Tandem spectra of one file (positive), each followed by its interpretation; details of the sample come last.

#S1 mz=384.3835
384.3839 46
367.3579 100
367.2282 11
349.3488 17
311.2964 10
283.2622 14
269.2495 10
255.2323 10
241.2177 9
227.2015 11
Composition C24H50NO2+; not identified further. Likely class: Fatty Acyls. Elutes at 292 s.
Peaks:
- m/z 384.3839 C24H50NO2+ (precursor)
- m/z 367.3579 C24H47O2+
- m/z 349.3488 C24H45O+
- m/z 311.2964 C20H39O2+
- m/z 283.2622 C18H35O2+
- m/z 269.2495 C17H33O2+
- m/z 255.2323 C16H31O2+
- m/z 241.2177 C15H29O2+
- m/z 227.2015 C14H27O2+

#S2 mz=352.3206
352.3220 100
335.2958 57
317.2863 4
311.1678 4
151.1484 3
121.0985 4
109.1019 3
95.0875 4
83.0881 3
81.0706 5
Composition C22H42NO2+; not identified further. Elutes at 127 s.
Peaks:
- m/z 352.3220 C22H42NO2+ (precursor)
- m/z 335.2958 C22H39O2+
- m/z 317.2863 C22H37O+
- m/z 151.1484 C11H19+
- m/z 109.1019 C8H13+
- m/z 81.0706 C6H9+

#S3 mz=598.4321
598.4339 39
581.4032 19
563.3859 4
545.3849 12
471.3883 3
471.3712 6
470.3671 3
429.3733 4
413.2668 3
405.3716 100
Likely formula C33H56O8 ([M+NH4]+, ion C33H60NO8+). Elutes at 226 s.
Peaks:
- m/z 598.4339 C33H60NO8+ (precursor)
- m/z 581.4032 C33H57O8+
- m/z 545.3849 C33H53O6+
- m/z 471.3712 C27H51O6+
- m/z 405.3716 C27H49O2+
Structure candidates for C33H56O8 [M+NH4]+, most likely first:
- CCCCCCCCCCCCCCCCCCCCCc1cc(O)cc(OC2OC(C(=O)O)C(O)C(O)C2O)c1 (in silico): 0.21
- other: 0.79

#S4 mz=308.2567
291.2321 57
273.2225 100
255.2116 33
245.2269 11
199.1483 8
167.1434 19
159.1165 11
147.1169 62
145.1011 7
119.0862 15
Composition C19H34NO2+; not identified further. Elutes at 99 s.
Peaks:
- m/z 291.2321 C19H31O2+
- m/z 273.2225 C19H29O+
- m/z 255.2116 C19H27+
- m/z 245.2269 C18H29+
- m/z 167.1434 C11H19O+
- m/z 159.1165 C12H15+
- m/z 147.1169 C11H15+
- m/z 145.1011 C11H13+
- m/z 119.0862 C9H11+

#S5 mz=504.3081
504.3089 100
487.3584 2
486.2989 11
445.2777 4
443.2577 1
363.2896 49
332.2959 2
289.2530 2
Level 3: LPE 20:3 | C25H46NO7P | [M+H]+. Elutes at 93 s.
Peaks:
- m/z 504.3089 C25H47NO7P+ (precursor)
- m/z 486.2989 C25H45NO6P+
- m/z 363.2896 C23H39O3+
- m/z 332.2959 C22H38NO+

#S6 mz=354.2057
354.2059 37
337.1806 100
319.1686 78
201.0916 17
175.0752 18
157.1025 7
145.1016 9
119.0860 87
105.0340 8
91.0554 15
Composition C22H28NO3+; not identified further. Elutes at 48 s.
Peaks:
- m/z 354.2059 C22H28NO3+ (precursor)
- m/z 337.1806 C22H25O3+
- m/z 319.1686 C22H23O2+
- m/z 201.0916 C13H13O2+
- m/z 175.0752 C11H11O2+
- m/z 157.1025 C12H13+
- m/z 145.1016 C11H13+
- m/z 119.0860 C9H11+
- m/z 105.0340 C7H5O+
- m/z 91.0554 C7H7+

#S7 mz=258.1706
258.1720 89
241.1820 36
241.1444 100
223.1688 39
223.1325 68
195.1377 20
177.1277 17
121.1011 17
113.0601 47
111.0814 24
Likely formula C13H20O4 ([M+NH4]+, ion C13H24NO4+). Elutes at 28 s.
Peaks:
- m/z 258.1720 C13H24NO4+ (precursor)
- m/z 241.1444 C13H21O4+
- m/z 223.1325 C13H19O3+
- m/z 195.1377 C12H19O2+
- m/z 177.1277 C12H17O+
- m/z 121.1011 C9H13+
- m/z 113.0601 C6H9O2+
- m/z 111.0814 C7H11O+

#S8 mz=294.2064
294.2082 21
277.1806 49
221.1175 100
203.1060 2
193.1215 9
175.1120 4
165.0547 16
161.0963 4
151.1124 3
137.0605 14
Composition C17H28NO3+; not identified further. Elutes at 48 s.
Peaks:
- m/z 294.2082 C17H28NO3+ (precursor)
- m/z 277.1806 C17H25O3+
- m/z 221.1175 C13H17O3+
- m/z 175.1120 C12H15O+
- m/z 165.0547 C9H9O3+
- m/z 161.0963 C11H13O+
- m/z 137.0605 C8H9O2+

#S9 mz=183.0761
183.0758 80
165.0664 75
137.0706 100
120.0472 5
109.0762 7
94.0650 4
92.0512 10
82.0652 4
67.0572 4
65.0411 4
Likely formula C8H10N2O3 ([M+H]+, ion C8H11N2O3+). Elutes at 19 s.
Peaks:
- m/z 183.0758 C8H11N2O3+ (precursor)
- m/z 165.0664 C8H9N2O2+
- m/z 137.0706 C7H9N2O+
- m/z 109.0762 C6H9N2+

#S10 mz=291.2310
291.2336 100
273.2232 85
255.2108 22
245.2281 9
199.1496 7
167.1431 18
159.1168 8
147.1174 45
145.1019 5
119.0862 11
Composition C19H31O2+; not identified further. May be an in-source fragment of S4. Elutes at 99 s.
Peaks:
- m/z 291.2336 C19H31O2+ (precursor)
- m/z 273.2232 C19H29O+
- m/z 255.2108 C19H27+
- m/z 245.2281 C18H29+
- m/z 167.1431 C11H19O+
- m/z 159.1168 C12H15+
- m/z 147.1174 C11H15+
- m/z 145.1019 C11H13+
- m/z 119.0862 C9H11+

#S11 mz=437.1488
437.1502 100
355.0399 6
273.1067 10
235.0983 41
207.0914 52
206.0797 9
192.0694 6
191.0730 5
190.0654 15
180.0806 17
Level 2: Losartan carboxylic acid | C22H21ClN6O2 | [M+H]+ | CCCCc1nc(Cl)c(C(=O)O)n1Cc1ccc(-c2ccccc2-c2nn[nH]n2)cc1 A positional isomer or stereoisomer could give the same spectrum. Class: Benzene and substituted derivatives. Elutes at 21 s.
Peaks:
- m/z 437.1502 C22H22ClN6O2+ (precursor)
- m/z 235.0983 C14H11N4+
- m/z 206.0797 C6H13ClN5O+
- m/z 190.0654 C14H8N+
- m/z 180.0806 C13H10N+

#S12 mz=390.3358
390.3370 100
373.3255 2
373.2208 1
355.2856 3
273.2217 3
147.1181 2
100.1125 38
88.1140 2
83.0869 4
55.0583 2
Composition C25H44NO2+; not identified further. Likely class: Steroids and steroid derivatives. Elutes at 105 s.
Peaks:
- m/z 390.3370 C25H44NO2+ (precursor)
- m/z 273.2217 C19H29O+
- m/z 147.1181 C11H15+
- m/z 100.1125 C6H14N+
Structure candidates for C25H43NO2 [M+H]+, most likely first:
- CC12CCC(=O)CC1CCC1C2CCC2(C)C(OCCCCCCN)CCC12: 0.20
- other: 0.80

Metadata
Species: Mus musculus
This injection: enos background: +/+; health: diabetic; material: plasma; genotype: db/db
Study: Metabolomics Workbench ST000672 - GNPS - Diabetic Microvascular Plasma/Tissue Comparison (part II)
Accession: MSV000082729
